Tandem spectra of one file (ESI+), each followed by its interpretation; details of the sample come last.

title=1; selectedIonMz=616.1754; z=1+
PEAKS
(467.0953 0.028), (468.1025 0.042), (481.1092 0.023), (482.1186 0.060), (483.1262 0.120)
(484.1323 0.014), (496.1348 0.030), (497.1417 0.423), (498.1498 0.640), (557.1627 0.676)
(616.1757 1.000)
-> Not annotated. Observed at 309 s. Energy setting: 50.

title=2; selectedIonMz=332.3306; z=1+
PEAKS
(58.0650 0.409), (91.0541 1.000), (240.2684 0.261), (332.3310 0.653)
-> [M]+ of C23H42N: Benzyl-dimethyl-tetradecylammonium, CCCCCCCCCCCCCC[N+](C)(C)Cc1ccccc1, or an isomer much like it. Likely class: Benzene and substituted derivatives. Observed at 309 s. Energy setting: 50.
Peak formulas, by exact mass: 58.0650 C3H8N+; 91.0541 C7H7+; 240.2684 C16H34N+ loss of C7H8; 332.3310 C23H42N+ (precursor)
Ranked candidates for C23H42N [M]+: Benzyl-dimethyl-tetradecylammonium, CCCCCCCCCCCCCC[N+](C)(C)Cc1ccccc1: 97%; other: 3%

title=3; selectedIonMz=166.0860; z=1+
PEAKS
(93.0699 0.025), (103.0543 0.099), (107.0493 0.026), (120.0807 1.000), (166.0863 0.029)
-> Phenylalanine, C9H11NO2, [M+H]+, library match (level 2). SMILES NC(Cc1ccccc1)C(=O)O. Belongs to Carboxylic acids and derivatives. Observed at 309 s. Energy setting: 50.
Peak formulas, by exact mass: 93.0699 C7H9+ loss of C2H3NO2; 103.0543 C8H7+ loss of CH5NO2; 107.0493 C7H7O+ loss of C2H5NO; 120.0807 C8H10N+ loss of CH2O2; 166.0863 C9H12NO2+ (precursor)

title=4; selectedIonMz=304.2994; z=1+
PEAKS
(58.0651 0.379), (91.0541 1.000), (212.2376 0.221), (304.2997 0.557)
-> Composition C21H38N+; not identified further. Observed at 309 s. Energy setting: 50.
Peak formulas, by exact mass: 58.0651 C3H8N+; 91.0541 C7H7+; 212.2376 C14H30N+ loss of C7H8; 304.2997 C21H38N+ (precursor)

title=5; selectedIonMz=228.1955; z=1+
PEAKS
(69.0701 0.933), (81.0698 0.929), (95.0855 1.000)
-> Composition C13H26NO2+; not identified further. Observed at 309 s. Energy setting: 50.
Peak formulas, by exact mass: 69.0701 C5H9+; 81.0698 C6H9+; 95.0855 C7H11+

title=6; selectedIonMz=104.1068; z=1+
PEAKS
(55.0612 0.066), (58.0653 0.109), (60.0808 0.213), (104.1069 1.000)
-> Composition C5H14NO+; not identified further. Likely class: Organonitrogen compounds. Observed at 309 s. Energy setting: 50.
Peak formulas, by exact mass: 58.0653 C3H8N+ loss of C2H6O; 60.0808 C3H10N+ loss of C2H4O; 104.1069 C5H14NO+ (precursor)

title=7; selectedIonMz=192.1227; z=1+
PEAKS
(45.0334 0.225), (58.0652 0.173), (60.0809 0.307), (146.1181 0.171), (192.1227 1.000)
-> Composition C8H18NO4+; not identified further. Observed at 310 s. Energy setting: 50.
Peak formulas, by exact mass: 45.0334 C2H5O+; 58.0652 C3H8N+; 60.0809 C3H10N+; 146.1181 C7H16NO2+ loss of CH2O2; 192.1227 C8H18NO4+ (precursor)

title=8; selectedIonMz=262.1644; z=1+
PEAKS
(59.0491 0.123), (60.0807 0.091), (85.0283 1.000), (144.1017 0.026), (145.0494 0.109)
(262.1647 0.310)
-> CAR 5:0;O, C12H23NO5, [M+H]+; acylcarnitine by its class-specific fragments. Observed at 311 s. Energy setting: 50.
Peak formulas, by exact mass: 59.0491 C3H7O+; 60.0807 C3H10N+; 85.0283 C4H5O2+; 145.0494 C6H9O4+; 262.1647 C12H24NO5+ (precursor)

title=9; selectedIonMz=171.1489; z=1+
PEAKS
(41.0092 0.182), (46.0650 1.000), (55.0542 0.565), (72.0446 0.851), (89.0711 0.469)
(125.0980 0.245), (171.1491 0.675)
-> C9H18N2O, seen as [M+H]+; assigned to 3-Cyclohexyl-1,1-dimethylurea, CN(C)C(=O)NC1CCCCC1. Likely class: Organic carbonic acids and derivatives. Observed at 311 s. Energy setting: 50.
Peak formulas, by exact mass: 46.0650 C2H8N+; 55.0542 C4H7+; 72.0446 C3H6NO+ loss of C6H13N; 89.0711 C3H9N2O+ loss of C6H10; 171.1491 C9H19N2O+ (precursor)
Ranked candidates for C9H18N2O [M+H]+: 3-Cyclohexyl-1,1-dimethylurea, CN(C)C(=O)NC1CCCCC1: 90%; other: 10%

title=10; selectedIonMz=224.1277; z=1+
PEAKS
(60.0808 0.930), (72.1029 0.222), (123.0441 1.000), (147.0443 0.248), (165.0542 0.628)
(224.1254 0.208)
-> Composition C12H18NO3+; not identified further. Observed at 311 s. Energy setting: 50.
Peak formulas, by exact mass: 60.0808 C3H10N+; 123.0441 C7H7O2+; 147.0443 C9H7O2+ loss of C3H11NO; 165.0542 C9H9O3+ loss of C3H9N; 224.1254 C12H18NO3+ (precursor)

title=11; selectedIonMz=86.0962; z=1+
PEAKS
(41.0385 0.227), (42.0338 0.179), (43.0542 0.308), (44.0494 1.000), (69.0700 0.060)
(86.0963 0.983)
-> Composition C5H12N+; not identified further. May be an in-source fragment. Observed at 312 s. Energy setting: 50.
Peak formulas, by exact mass: 41.0385 C3H5+ loss of C2H7N; 42.0338 C2H4N+ loss of C3H8; 43.0542 C3H7+ loss of C2H5N; 44.0494 C2H6N+ loss of C3H6; 69.0700 C5H9+ loss of NH3; 86.0963 C5H12N+ (precursor)

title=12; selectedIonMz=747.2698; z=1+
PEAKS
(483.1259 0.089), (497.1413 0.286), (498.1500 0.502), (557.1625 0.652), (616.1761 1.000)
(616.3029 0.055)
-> No confident match or formula. Observed at 312 s. Energy setting: 50.

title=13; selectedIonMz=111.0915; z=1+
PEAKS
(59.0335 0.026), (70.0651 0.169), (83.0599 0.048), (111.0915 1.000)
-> Composition C6H11N2+; not identified further. Observed at 312 s. Energy setting: 50.
Peak formulas, by exact mass: 70.0651 C4H8N+ loss of C2H3N; 83.0599 C4H7N2+ loss of C2H4; 111.0915 C6H11N2+ (precursor)

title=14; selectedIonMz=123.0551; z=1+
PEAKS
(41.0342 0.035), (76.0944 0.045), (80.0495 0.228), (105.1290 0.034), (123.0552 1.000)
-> C6H7N2O+; most likely C6H6N2O as [M+H]+. No structure assigned. Observed at 312 s. Energy setting: 50.
Peak formulas, by exact mass: 80.0495 C5H6N+ loss of HNCO; 123.0552 C6H7N2O+ (precursor)
Ranked candidates for C6H6N2O [M+H]+: Nicotinamide, NC(=O)c1cccnc1: 48%; Isonicotinamide, NC(=O)c1ccncc1: 12%; 4H-pyrrolo[1,2-e][1,2,5]oxadiazine, C1=NOc2cccn2C1: 3%; other: 37%

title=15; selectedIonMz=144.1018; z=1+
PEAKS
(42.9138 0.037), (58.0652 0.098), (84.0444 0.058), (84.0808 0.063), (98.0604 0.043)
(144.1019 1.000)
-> Composition C7H14NO2+; not identified further. Observed at 312 s. Energy setting: 50.
Peak formulas, by exact mass: 58.0652 C3H8N+ loss of C4H6O2; 84.0444 C4H6NO+ loss of C3H8O; 84.0808 C5H10N+ loss of C2H4O2; 98.0604 C5H8NO+ loss of C2H6O; 144.1019 C7H14NO2+ (precursor)

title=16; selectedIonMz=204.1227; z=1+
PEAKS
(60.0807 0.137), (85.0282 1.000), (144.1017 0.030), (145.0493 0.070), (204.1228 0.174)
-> Composition C9H18NO4+; not identified further. Likely class: Carboxylic acids and derivatives. Observed at 313 s. Energy setting: 50.
Peak formulas, by exact mass: 60.0807 C3H10N+; 85.0282 C4H5O2+; 145.0493 C6H9O4+ loss of C3H9N; 204.1228 C9H18NO4+ (precursor)

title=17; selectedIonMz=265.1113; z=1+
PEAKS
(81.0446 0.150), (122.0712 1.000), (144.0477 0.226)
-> Composition C12H17N4OS+; not identified further. Likely class: Diazines. Observed at 313 s. Energy setting: 50.
Peak formulas, by exact mass: 81.0446 C4H5N2+; 122.0712 C6H8N3+; 144.0477 C6H10NOS+

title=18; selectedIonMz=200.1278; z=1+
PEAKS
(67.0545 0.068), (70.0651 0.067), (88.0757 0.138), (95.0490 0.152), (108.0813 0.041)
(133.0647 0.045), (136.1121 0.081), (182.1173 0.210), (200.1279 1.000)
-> C10H18NO3+; most likely C10H17NO3 as [M+H]+. No structure assigned. Observed at 313 s. Energy setting: 50.
Peak formulas, by exact mass: 67.0545 C5H7+; 70.0651 C4H8N+; 88.0757 C4H10NO+; 95.0490 C6H7O+; 108.0813 C7H10N+ loss of C3H8O3; 133.0647 C9H9O+ loss of CH9NO2; 136.1121 C9H14N+ loss of CH2O2 + H2O; 182.1173 C10H16NO2+ loss of H2O; 200.1279 C10H18NO3+ (precursor)

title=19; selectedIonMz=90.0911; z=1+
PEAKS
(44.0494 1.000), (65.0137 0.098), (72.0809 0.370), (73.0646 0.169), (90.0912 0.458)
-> C4H12NO+; most likely C4H11NO as [M+H]+. No structure assigned. Observed at 313 s. Energy setting: 50.
Peak formulas, by exact mass: 44.0494 C2H6N+ loss of C2H6O; 72.0809 C4H10N+ loss of H2O; 73.0646 C4H9O+ loss of NH3; 90.0912 C4H12NO+ (precursor)
Ranked candidates for C4H11NO [M+H]+: Dimethylethanolamine, CN(C)CCO: 23%; 2-ethoxyethanamine, CCOCCN: 17%; 3-aminobutan-1-ol, CC(N)CCO: 5%; 2-(ethylamino)ethanol, CCNCCO: 3%; 3-(methylamino)propan-1-ol, CNCCCO: 3%; other: 49%

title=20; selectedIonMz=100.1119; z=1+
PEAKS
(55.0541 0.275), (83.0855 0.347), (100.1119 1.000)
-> Composition C6H14N+; not identified further. Observed at 313 s. Energy setting: 50.
Peak formulas, by exact mass: 55.0541 C4H7+ loss of C2H7N; 83.0855 C6H11+ loss of NH3; 100.1119 C6H14N+ (precursor)

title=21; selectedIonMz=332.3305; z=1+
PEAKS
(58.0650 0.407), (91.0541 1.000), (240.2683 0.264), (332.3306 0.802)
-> [M]+ of C23H42N: Benzyl-dimethyl-tetradecylammonium, CCCCCCCCCCCCCC[N+](C)(C)Cc1ccccc1, or an isomer much like it. Likely class: Benzene and substituted derivatives. Observed at 314 s. Energy setting: 50.
Peak formulas, by exact mass: 58.0650 C3H8N+; 91.0541 C7H7+; 240.2683 C16H34N+ loss of C7H8; 332.3306 C23H42N+ (precursor)
Ranked candidates for C23H42N [M]+: Benzyl-dimethyl-tetradecylammonium, CCCCCCCCCCCCCC[N+](C)(C)Cc1ccccc1: 97%; other: 3%

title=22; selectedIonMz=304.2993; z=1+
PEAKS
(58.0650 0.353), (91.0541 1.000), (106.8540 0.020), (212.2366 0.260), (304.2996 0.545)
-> [M]+ of C21H38N: Benzododecinium, CCCCCCCCCCCC[N+](C)(C)Cc1ccccc1, or an isomer much like it. Likely class: Benzene and substituted derivatives. Observed at 314 s. Energy setting: 50.
Peak formulas, by exact mass: 58.0650 C3H8N+; 91.0541 C7H7+; 212.2366 C14H30N+ loss of C7H8; 304.2996 C21H38N+ (precursor)
Ranked candidates for C21H38N [M]+: Benzododecinium, CCCCCCCCCCCC[N+](C)(C)Cc1ccccc1: 97%; other: 3%

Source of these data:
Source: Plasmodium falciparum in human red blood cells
Mass spectrometer: Thermo Orbitrap Exploris 240
Material: red blood cells
Time: 8 h
Strain: PfD7-GFP
Health: infected
Dose: 41 µM
Sample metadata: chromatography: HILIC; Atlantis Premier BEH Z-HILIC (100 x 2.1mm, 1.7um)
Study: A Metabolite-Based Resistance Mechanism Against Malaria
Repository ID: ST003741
